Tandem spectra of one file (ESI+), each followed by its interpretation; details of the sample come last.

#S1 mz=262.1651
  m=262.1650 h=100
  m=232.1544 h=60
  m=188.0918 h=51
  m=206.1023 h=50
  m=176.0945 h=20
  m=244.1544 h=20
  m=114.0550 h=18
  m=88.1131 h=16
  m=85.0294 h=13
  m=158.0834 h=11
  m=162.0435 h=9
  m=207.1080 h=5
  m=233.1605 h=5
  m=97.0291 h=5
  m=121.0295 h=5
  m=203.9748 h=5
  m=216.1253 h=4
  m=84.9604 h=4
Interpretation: C12H24NO5+ fits the precursor and fragments; [M+H]+ of C12H23NO5. Structure not assigned. Observed at 0.5 min.
Peak assignments: 85.0294 C4H5O2+; 88.1131 C5H14N+; 97.0291 C5H5O2+; 114.0550 C5H8NO2+; 188.0918 C8H14NO4+ (C4H10O lost); 206.1023 C8H16NO5+ (C4H8 lost); 232.1544 C11H22NO4+ (CH2O lost); 244.1544 C12H22NO4+ (H2O lost); 262.1650 precursor

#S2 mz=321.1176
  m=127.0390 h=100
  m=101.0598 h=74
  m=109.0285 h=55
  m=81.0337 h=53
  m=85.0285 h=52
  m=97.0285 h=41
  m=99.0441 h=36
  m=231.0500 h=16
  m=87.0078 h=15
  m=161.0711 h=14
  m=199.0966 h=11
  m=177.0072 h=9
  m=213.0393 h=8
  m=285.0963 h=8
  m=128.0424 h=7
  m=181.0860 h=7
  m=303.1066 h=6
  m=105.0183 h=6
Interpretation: Ion formula C13H21O9+; adduct and structure open. Observed at 0.6 min.
Peak assignments: 81.0337 C5H5O+; 85.0285 C4H5O2+; 87.0078 C3H3O3+; 97.0285 C5H5O2+; 99.0441 C5H7O2+; 101.0598 C5H9O2+; 105.0183 C3H5O4+; 109.0285 C6H5O2+; 127.0390 C6H7O3+; 181.0860 C10H13O3+; 199.0966 C10H15O4+; 231.0500 C9H11O7+ (C4H10O2 lost); 285.0963 C13H17O7+ (2 H2O lost); 303.1066 C13H19O8+ (H2O lost)

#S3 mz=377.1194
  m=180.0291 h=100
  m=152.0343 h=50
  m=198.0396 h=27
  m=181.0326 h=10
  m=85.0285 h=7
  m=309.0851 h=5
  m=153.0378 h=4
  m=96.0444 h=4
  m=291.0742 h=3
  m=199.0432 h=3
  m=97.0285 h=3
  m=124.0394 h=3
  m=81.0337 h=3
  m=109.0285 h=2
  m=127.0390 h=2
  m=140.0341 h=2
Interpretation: Ion C14H21N2O10+, likely [M+NH4]+ of C14H17NO10; structure open. Observed at 0.7 min.
Chance of each structure for C14H17NO10 [M+NH4]+: TRIBOA-glucoside, O=C1C(OC2OC(CO)C(O)C(O)C2O)Oc2cc(O)ccc2N1O 38%; Triglochinin, N#CC(OC1OC(CO)C(O)C(O)C1O)=C(C=CC(=O)O)CC(=O)O 3%; not listed 59%
Peak assignments: 85.0285 C4H5O2+; 152.0343 C7H6NO3+; 180.0291 C8H6NO4+; 198.0396 C8H8NO5+

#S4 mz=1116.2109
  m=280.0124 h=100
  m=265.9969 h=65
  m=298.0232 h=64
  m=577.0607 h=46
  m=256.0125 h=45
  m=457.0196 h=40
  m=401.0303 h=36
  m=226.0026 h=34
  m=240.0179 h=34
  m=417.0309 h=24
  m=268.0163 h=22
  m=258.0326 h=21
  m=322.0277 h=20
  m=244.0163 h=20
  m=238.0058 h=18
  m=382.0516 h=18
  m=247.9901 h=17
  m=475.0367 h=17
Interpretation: Unknown. Observed at 0.8 min.

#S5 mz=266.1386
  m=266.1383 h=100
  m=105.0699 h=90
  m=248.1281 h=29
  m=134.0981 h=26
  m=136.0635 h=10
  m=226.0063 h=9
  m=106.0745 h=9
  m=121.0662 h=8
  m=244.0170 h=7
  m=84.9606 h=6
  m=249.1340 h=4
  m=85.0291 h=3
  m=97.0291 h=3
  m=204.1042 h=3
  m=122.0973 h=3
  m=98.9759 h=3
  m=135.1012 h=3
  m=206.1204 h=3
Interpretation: Ion formula C14H20NO4+; adduct and structure open. Observed at 0.9 min.
Peak assignments: 105.0699 C8H9+; 248.1281 C14H18NO3+ (H2O lost); 266.1383 precursor

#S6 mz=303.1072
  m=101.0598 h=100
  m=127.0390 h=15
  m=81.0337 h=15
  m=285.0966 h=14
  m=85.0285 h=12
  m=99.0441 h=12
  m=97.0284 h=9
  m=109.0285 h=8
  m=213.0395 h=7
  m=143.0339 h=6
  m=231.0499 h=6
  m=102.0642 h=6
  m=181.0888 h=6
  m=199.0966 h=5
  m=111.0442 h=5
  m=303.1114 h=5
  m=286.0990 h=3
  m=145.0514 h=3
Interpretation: Ion formula C13H19O8+; adduct and structure open. This ion alone may not settle the call. Observed at 1.0 min.
Peak assignments: 81.0337 C5H5O+; 85.0285 C4H5O2+; 97.0284 C5H5O2+; 99.0441 C5H7O2+; 101.0598 C5H9O2+; 109.0285 C6H5O2+; 111.0442 C6H7O2+; 127.0390 C6H7O3+; 143.0339 C6H7O4+; 199.0966 C10H15O4+; 213.0395 C9H9O6+ (C4H10O2 lost); 231.0499 C9H11O7+ (C4H8O lost); 285.0966 C13H17O7+ (H2O lost)

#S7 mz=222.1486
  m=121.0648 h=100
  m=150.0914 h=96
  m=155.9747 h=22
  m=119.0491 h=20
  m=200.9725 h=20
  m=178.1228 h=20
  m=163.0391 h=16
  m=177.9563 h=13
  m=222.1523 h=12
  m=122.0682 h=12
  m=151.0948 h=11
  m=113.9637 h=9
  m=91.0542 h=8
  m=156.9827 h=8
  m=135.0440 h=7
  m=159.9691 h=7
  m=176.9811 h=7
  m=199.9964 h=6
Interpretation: Ion formula C13H20NO2+; adduct and structure open. Observed at 1.1 min.
Peak assignments: 91.0542 C7H7+; 119.0491 C8H7O+; 121.0648 C8H9O+; 135.0440 C8H7O2+ (C5H13N lost); 150.0914 C9H12NO+ (C4H8O lost); 178.1228 C11H16NO+ (C2H4O lost)

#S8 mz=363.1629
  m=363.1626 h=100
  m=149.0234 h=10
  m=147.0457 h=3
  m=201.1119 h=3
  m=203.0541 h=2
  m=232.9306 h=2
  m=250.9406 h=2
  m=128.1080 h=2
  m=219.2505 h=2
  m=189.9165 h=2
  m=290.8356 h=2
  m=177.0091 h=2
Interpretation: Unknown. Observed at 1.2 min.

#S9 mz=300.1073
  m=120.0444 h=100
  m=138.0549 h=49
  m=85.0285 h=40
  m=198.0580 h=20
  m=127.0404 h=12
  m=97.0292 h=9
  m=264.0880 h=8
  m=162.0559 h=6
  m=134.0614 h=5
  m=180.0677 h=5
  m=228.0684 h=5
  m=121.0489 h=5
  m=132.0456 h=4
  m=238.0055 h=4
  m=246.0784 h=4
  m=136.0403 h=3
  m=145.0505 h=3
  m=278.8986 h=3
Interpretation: Ion C13H18NO7+, likely [M+H]+ of C13H17NO7; structure open. Observed at 1.3 min.
Chance of each structure for C13H17NO7 [M+H]+: O=C(O)c1ccccc1NC1OC(CO)C(O)C(O)C1O 36%; anthraniloyl-O-glucose, Nc1ccccc1C(=O)OC1OC(CO)C(O)C(O)C1O 5%; not listed 59%
Peak assignments: 85.0285 C4H5O2+; 97.0292 C5H5O2+; 120.0444 C7H6NO+; 138.0549 C7H8NO2+; 162.0559 C9H8NO2+; 264.0880 C13H14NO5+ (2 H2O lost)

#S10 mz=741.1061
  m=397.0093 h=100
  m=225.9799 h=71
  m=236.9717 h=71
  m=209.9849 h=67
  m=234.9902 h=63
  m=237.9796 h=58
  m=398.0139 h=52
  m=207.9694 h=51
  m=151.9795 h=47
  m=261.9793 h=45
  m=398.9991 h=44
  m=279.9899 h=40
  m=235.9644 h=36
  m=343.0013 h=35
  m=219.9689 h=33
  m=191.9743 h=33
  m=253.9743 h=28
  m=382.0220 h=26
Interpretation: No annotation. Observed at 1.7 min.

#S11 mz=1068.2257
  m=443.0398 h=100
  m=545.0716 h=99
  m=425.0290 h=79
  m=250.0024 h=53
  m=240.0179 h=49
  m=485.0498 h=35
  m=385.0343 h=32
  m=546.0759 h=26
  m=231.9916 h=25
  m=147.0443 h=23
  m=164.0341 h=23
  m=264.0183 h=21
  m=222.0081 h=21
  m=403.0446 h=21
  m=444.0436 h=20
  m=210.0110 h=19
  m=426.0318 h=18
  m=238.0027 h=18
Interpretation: Unassigned. Observed at 1.7 min.

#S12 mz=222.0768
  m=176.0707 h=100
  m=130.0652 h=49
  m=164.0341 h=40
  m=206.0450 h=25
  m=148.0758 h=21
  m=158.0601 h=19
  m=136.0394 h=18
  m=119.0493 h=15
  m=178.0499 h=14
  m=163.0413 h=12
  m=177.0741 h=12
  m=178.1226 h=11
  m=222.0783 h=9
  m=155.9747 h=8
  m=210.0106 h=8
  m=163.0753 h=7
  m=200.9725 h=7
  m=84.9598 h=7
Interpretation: Ion C11H12NO4+, likely [M+H]+ of C11H11NO4; structure open. Observed at 1.8 min.
Peak assignments: 119.0493 C8H7O+; 130.0652 C9H8N+ (C2H4O4 lost); 136.0394 C7H6NO2+ (C4H6O2 lost); 148.0758 C9H10NO+ (C2H2O3 lost); 158.0601 C10H8NO+ (CH2O2 + H2O lost); 163.0753 C10H11O2+ (CHNO2 lost); 164.0341 C8H6NO3+ (C3H6O lost); 176.0707 C10H10NO2+ (CH2O2 lost); 178.0499 C9H8NO3+ (C2H4O lost); 206.0450 C10H8NO4+ (CH4 lost); 222.0783 precursor

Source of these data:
Species: Zea mays with Bacillus subtilis
Acquired on: Q-Exactive
Preparation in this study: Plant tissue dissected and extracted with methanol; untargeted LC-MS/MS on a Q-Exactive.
Extract: methanol
Material: corn plant tissue
Treatment: Bacillus subtilis inoculation
Project: Corn-Bacillus Interaction V
Accession: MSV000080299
